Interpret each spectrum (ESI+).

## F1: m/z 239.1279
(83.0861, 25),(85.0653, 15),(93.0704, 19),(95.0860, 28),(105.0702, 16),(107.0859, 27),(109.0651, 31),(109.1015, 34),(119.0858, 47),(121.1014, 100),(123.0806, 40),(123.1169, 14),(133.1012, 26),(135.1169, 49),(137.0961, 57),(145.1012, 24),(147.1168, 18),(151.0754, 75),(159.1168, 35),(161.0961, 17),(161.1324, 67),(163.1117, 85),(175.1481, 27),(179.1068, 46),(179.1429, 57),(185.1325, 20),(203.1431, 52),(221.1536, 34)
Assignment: Composition C13H19O4+; not identified further. Estimated probability 0.96. Retention time: 8.8 min.

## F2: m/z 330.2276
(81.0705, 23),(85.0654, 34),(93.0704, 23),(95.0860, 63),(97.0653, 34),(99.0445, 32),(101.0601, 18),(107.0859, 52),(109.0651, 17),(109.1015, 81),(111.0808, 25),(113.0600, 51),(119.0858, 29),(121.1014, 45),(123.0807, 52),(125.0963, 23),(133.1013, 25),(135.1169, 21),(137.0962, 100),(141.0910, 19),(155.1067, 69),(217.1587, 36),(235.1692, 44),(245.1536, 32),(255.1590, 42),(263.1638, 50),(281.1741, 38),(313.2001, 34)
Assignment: C17H32NO5+; most likely C17H28O5 as [M+NH4]+. No structure assigned. Estimated probability 0.94. Retention time: 8.9 min.

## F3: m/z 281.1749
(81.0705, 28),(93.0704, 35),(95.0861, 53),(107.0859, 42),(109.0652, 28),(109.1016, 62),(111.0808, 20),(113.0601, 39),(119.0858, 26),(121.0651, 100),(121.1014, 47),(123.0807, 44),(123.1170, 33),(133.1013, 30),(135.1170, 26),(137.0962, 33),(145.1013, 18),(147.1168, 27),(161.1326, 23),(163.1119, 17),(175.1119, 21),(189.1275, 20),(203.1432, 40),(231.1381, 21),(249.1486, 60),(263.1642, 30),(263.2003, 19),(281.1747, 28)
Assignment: Composition C16H25O4+; not identified further. Estimated probability 1.00. Possibly an in-source product of F2. Retention time: 8.8 min.

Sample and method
Source given for the study: environmental samples
Acquired on: Q Exactive
Preparation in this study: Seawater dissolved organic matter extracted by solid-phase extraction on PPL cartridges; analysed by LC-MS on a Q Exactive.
Extract: solid-phase extraction, PPL cartridge
Setting: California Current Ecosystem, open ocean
Material: seawater dissolved organic matter
Dataset: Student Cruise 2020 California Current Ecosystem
